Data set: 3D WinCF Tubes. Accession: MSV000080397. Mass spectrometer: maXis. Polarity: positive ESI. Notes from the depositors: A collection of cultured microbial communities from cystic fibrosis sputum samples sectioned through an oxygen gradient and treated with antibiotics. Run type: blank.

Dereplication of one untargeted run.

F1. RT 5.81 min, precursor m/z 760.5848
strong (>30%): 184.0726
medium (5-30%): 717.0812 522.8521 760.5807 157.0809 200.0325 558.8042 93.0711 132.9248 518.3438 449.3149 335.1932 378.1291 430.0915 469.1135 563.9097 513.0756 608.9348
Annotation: phosphatidylcholine; PC 34:1; C42H82NO8P; [M+H]+.

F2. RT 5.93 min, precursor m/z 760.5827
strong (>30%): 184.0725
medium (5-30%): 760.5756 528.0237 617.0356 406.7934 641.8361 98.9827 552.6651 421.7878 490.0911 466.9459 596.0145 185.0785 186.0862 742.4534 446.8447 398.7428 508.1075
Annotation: [M+H]+ of PC 34:1, C42H82NO8P (rule-based lipid annotation).
Annotated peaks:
  98.9827 H4O4P+
  760.5756 C42H83NO8P+ (precursor)

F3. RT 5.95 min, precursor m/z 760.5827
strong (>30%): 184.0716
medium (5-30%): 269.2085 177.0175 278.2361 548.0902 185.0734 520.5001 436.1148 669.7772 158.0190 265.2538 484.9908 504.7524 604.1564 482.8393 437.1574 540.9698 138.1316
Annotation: Lipid: PC 34:1 (C42H82NO8P, [M+H]+).
Annotated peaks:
  177.0175 C9H5O4+
  265.2538 C18H33O+
  269.2085 C16H29O3+

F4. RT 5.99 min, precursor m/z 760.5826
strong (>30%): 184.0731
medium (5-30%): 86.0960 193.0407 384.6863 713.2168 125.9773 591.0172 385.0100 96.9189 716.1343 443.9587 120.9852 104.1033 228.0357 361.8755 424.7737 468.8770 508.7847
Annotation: PC 34:1, C42H82NO8P, [M+H]+; phosphatidylcholine by its class-specific fragments.
Annotated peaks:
  86.0960 C5H12N+

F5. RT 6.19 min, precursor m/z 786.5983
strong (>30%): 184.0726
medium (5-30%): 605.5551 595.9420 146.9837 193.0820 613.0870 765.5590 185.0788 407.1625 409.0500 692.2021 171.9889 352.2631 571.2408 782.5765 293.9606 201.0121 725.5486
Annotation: The ion is C44H85NO8P+. Class: Glycerophospholipids. (p = 0.94).
Annotated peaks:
  146.9837 C4H4O4P+
  352.2631 C24H34NO+
  725.5486 C42H78O7P+ (loss of C2H7NO)

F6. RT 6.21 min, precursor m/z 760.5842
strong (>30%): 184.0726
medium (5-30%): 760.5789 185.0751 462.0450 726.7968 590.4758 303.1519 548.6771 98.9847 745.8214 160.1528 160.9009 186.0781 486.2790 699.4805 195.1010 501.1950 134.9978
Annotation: PC 34:1, C42H82NO8P, [M+H]+; phosphatidylcholine by its class-specific fragments. Sum composition; the individual chains are not resolved.
Annotated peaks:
  98.9847 H4O4P+
  195.1010 C11H15O3+
  760.5789 C42H83NO8P+ (precursor)

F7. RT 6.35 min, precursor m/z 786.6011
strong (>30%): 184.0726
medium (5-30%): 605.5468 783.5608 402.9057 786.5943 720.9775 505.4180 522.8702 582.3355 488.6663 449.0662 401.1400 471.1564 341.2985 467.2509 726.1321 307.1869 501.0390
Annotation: Fragments are those of a phosphatidylcholine. Mass fits PC 36:2, C44H84NO8P, as [M+H]+.
Annotated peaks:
  307.1869 C18H27O4+
  605.5468 C39H73O4+
  786.5943 C44H85NO8P+ (precursor)

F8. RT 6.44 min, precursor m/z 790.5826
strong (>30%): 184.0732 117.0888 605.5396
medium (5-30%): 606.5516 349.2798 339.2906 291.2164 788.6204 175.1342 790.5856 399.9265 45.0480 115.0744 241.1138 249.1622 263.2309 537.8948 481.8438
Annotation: Unknown.

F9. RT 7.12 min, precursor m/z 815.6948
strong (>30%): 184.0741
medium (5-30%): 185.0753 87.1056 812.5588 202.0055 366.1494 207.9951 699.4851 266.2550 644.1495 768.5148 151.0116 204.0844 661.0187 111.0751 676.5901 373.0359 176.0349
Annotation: SM 42:1;O2, C47H95N2O6P, [M+H]+; sphingomyelin by its class-specific fragments.
Annotated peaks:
  176.0349 C9H6NO3+

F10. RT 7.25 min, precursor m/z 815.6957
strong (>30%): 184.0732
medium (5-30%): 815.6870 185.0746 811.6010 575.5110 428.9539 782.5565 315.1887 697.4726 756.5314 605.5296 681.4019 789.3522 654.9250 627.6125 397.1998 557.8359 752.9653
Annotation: sphingomyelin; SM 42:1;O2; C47H95N2O6P; [M+H]+.
Annotated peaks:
  575.5110 C34H72O4P+
  605.5296 C35H74O5P+

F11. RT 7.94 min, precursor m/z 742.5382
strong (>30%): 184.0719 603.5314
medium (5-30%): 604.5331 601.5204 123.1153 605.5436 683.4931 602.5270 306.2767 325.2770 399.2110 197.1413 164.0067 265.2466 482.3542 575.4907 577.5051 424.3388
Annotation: The ion is C41H77NO8P+. Class: Glycerophospholipids. (p = 0.95).
Annotated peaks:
  123.1153 C9H15+
  306.2767 C20H36NO+
  424.3388 C25H46NO4+
  601.5204 C39H69O4+
  602.5270 C35H73NO4P+
  603.5314 C39H71O4+
  683.4931 C39H72O7P+ (loss of C2H5NO)

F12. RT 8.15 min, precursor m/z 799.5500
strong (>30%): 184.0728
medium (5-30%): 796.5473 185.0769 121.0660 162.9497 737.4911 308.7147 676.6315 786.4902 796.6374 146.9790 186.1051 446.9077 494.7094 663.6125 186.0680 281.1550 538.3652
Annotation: Not annotated.

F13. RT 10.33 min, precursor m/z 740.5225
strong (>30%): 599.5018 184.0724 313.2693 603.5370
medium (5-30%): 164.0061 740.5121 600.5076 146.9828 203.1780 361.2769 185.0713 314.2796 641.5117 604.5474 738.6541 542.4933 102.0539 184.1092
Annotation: The ion is C41H75NO8P+. Class: Glycerophospholipids. (p = 0.99).
Annotated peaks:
  102.0539 C4H8NO2+
  146.9828 C4H4O4P+
  184.1092 C6H19NO3P+
  203.1780 C15H23+
  542.4933 C36H64NO2+
  599.5018 C39H67O4+
  603.5370 C39H71O4+
  641.5117 C41H69O5+ (loss of H6NO3P)
  740.5121 C41H75NO8P+ (precursor)

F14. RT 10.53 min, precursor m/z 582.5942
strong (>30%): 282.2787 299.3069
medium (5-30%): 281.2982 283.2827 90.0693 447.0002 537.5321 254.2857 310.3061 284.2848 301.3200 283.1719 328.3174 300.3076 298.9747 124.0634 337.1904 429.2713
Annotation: The ion is C36H76N3O2+. Another ion of the same compound would help confirm this. (p = 0.95).
Annotated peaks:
  282.2787 C18H36NO+
  299.3069 C18H39N2O+
  301.3200 C18H41N2O+
  328.3174 C20H42NO2+
  537.5321 C34H69N2O2+ (loss of C2H7N)

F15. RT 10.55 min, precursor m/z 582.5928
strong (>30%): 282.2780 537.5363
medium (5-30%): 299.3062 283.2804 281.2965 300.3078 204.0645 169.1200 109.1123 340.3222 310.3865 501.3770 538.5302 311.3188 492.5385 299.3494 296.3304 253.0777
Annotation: The ion is C36H76N3O2+. Another ion of the same compound would help confirm this. (p = 0.93).
Annotated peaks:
  281.2965 C18H37N2+
  282.2780 C18H36NO+
  296.3304 C20H42N+
  299.3062 C18H39N2O+
  340.3222 C21H42NO2+
  537.5363 C34H69N2O2+ (loss of C2H7N)
  538.5302 C33H68N3O2+ (loss of C3H8)

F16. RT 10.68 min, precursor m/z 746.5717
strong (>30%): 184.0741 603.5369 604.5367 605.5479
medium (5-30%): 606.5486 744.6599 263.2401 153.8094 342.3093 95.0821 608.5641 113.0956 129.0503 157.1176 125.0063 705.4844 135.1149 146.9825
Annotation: The ion is C41H81NO8P+. (p = 0.95).
Annotated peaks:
  113.0956 C7H13O+
  146.9825 C4H4O4P+
  603.5369 C39H71O4+
  604.5367 C35H75NO4P+
  605.5479 C39H73O4+
